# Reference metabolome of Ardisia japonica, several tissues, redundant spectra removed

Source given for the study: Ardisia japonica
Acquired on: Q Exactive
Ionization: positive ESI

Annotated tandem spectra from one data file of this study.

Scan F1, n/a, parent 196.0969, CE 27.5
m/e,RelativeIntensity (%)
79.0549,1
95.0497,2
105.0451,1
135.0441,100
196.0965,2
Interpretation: Composition C10H14NO3+; not identified further. (p = 0.99).
Assigned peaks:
  m/z 135.0441 C8H7O2+ (C2H7NO lost)
  m/z 196.0965 C10H14NO3+ precursor

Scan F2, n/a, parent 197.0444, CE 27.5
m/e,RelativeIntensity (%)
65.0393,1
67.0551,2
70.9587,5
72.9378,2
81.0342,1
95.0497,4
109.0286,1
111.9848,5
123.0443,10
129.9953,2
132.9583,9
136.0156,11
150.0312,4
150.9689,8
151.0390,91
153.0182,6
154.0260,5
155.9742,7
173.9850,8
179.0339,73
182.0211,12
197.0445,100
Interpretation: C9H9O5+; most likely C9H8O5 as [M+H]+. No structure assigned. (p = 0.74).
Chance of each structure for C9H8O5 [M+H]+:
  Epicoccone B, Cc1c(O)c(O)c(O)c2c1COC2=O: 0.08
  4,5,6-trihydroxy-7-methylphthalide, Cc1c(O)c(O)c(O)c2c1C(=O)OC2: 0.04
  Cc1cc(=O)c(O)c(O)c(O)c1C=O (in silico): 0.03
  something else: 0.85
Assigned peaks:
  m/z 95.0497 C6H7O+ (C3H2O4 lost)
  m/z 123.0443 C7H7O2+ (C2H2O3 lost)
  m/z 136.0156 C7H4O3+•
  m/z 151.0390 C8H7O3+ (CH2O2 lost)
  m/z 153.0182 C7H5O4+ (C2H4O lost)
  m/z 179.0339 C9H7O4+ (H2O lost)
  m/z 182.0211 C8H6O5+•
  m/z 197.0445 C9H9O5+ precursor

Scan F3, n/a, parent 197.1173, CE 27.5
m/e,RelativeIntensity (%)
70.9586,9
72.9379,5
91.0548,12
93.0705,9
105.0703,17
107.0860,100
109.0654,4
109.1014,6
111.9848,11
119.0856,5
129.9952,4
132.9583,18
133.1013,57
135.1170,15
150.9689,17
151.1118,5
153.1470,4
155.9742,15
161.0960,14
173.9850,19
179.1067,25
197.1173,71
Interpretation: Formula C11H16O3, ion [M+H]+. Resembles Loliolide (CC1(C)CC(O)CC2(C)OC(=O)C=C12) but not peak for peak; possibly an isomer.
Assigned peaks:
  m/z 91.0548 C7H7+ (C4H10O3 lost)
  m/z 93.0705 C7H9+ (C4H8O3 lost)
  m/z 105.0703 C8H9+ (C3H8O3 lost)
  m/z 107.0860 C8H11+ (C3H6O3 lost)
  m/z 109.0654 C7H9O+ (C4H8O2 lost)
  m/z 109.1014 C8H13+ (C3H4O3 lost)
  m/z 119.0856 C9H11+ (C2H6O3 lost)
  m/z 133.1013 C10H13+ (CH2O2 + H2O lost)
  m/z 135.1170 C10H15+ (CH2O3 lost)
  m/z 151.1118 C10H15O+ (CH2O2 lost)
  m/z 161.0960 C11H13O+ (2 H2O lost)
  m/z 179.1067 C11H15O2+ (H2O lost)
  m/z 197.1173 C11H17O3+ precursor

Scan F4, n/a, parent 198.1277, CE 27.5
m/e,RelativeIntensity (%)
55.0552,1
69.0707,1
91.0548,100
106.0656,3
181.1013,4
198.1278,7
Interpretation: Composition C14H16N+; not identified further. Class: Benzene and substituted derivatives. (p = 1.00).
Assigned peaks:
  m/z 91.0548 C7H7+ (C7H9N lost)
  m/z 198.1278 C14H16N+ precursor

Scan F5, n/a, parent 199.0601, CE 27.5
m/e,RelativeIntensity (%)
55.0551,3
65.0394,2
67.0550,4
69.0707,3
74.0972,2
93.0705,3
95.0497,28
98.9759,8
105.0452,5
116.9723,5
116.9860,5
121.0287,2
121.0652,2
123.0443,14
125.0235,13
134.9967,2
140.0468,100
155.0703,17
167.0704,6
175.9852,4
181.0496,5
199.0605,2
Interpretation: Formula C9H10O5, ion [M+H]+. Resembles Syringic acid (COc1cc(C(=O)O)cc(OC)c1O) but not peak for peak; possibly an isomer.
Assigned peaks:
  m/z 65.0394 C5H5+ (C4H6O5 lost)
  m/z 67.0550 C5H7+ (C4H4O5 lost)
  m/z 95.0497 C6H7O+ (C3H4O4 lost)
  m/z 121.0287 C7H5O2+ (C2H6O3 lost)
  m/z 123.0443 C7H7O2+ (C2H4O3 lost)
  m/z 125.0235 C6H5O3+ (C3H6O2 lost)
  m/z 140.0468 C7H8O3+•
  m/z 155.0703 C8H11O3+ (CO2 lost)
  m/z 181.0496 C9H9O4+ (H2O lost)
  m/z 199.0605 C9H11O5+ precursor

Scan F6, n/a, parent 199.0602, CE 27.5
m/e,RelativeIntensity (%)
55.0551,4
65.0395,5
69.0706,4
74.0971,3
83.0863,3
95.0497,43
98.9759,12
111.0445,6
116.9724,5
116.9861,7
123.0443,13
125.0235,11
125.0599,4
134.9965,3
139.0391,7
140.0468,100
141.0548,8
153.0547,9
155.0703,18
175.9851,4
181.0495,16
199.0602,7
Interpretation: Formula C9H10O5, ion [M+H]+. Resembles Syringic acid (O=C(O)c1cc(OC)c(O)c(OC)c1) but not peak for peak; possibly an isomer.
Assigned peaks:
  m/z 65.0395 C5H5+ (C4H6O5 lost)
  m/z 95.0497 C6H7O+ (C3H4O4 lost)
  m/z 111.0445 C6H7O2+ (C3H4O3 lost)
  m/z 123.0443 C7H7O2+ (C2H4O3 lost)
  m/z 125.0235 C6H5O3+ (C3H6O2 lost)
  m/z 139.0391 C7H7O3+ (C2H4O2 lost)
  m/z 140.0468 C7H8O3+•
  m/z 155.0703 C8H11O3+ (CO2 lost)
  m/z 181.0495 C9H9O4+ (H2O lost)
  m/z 199.0602 C9H11O5+ precursor

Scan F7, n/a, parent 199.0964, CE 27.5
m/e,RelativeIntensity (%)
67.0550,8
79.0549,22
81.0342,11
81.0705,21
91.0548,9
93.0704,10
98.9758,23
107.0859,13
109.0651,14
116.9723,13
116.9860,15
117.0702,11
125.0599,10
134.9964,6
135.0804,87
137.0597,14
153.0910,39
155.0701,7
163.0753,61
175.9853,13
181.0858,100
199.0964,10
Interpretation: C10H15O4+; most likely C10H14O4 as [M+H]+. No structure assigned. (p = 0.91).
Assigned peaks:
  m/z 67.0550 C5H7+ (C5H8O4 lost)
  m/z 79.0549 C6H7+ (C4H8O4 lost)
  m/z 81.0342 C5H5O+ (C5H10O3 lost)
  m/z 81.0705 C6H9+ (C4H6O4 lost)
  m/z 91.0548 C7H7+ (C3H8O4 lost)
  m/z 93.0704 C7H9+ (C3H6O4 lost)
  m/z 107.0859 C8H11+ (C2H4O4 lost)
  m/z 109.0651 C7H9O+ (C3H6O3 lost)
  m/z 117.0702 C9H9+ (CH6O4 lost)
  m/z 125.0599 C7H9O2+ (C3H6O2 lost)
  m/z 135.0804 C9H11O+ (CH2O2 + H2O lost)
  m/z 137.0597 C8H9O2+ (C2H6O2 lost)
  m/z 153.0910 C9H13O2+ (CH2O2 lost)
  m/z 155.0701 C8H11O3+ (C2H4O lost)
  m/z 163.0753 C10H11O2+ (2 H2O lost)
  m/z 181.0858 C10H13O3+ (H2O lost)
  m/z 199.0964 C10H15O4+ precursor

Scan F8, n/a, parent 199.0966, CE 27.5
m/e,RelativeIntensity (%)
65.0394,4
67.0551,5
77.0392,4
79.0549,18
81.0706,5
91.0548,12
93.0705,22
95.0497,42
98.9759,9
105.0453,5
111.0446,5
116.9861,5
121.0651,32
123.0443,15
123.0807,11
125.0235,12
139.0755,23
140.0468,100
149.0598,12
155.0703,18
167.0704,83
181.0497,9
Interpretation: C10H15O4+; most likely C10H14O4 as [M+H]+. No structure assigned. (p = 0.94).
Assigned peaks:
  m/z 65.0394 C5H5+ (C5H10O4 lost)
  m/z 67.0551 C5H7+ (C5H8O4 lost)
  m/z 77.0392 C6H5+ (C4H10O4 lost)
  m/z 79.0549 C6H7+ (C4H8O4 lost)
  m/z 81.0706 C6H9+ (C4H6O4 lost)
  m/z 91.0548 C7H7+ (C3H8O4 lost)
  m/z 93.0705 C7H9+ (C3H6O4 lost)
  m/z 95.0497 C6H7O+ (C4H8O3 lost)
  m/z 111.0446 C6H7O2+ (C4H8O2 lost)
  m/z 121.0651 C8H9O+ (C2H6O3 lost)
  m/z 123.0443 C7H7O2+ (C3H8O2 lost)
  m/z 123.0807 C8H11O+ (C2H4O3 lost)
  m/z 125.0235 C6H5O3+ (C4H10O lost)
  m/z 139.0755 C8H11O2+ (C2H4O2 lost)
  m/z 140.0468 C7H8O3+•
  m/z 149.0598 C9H9O2+ (CH6O2 lost)
  m/z 155.0703 C8H11O3+ (C2H4O lost)
  m/z 167.0704 C9H11O3+ (CH4O lost)
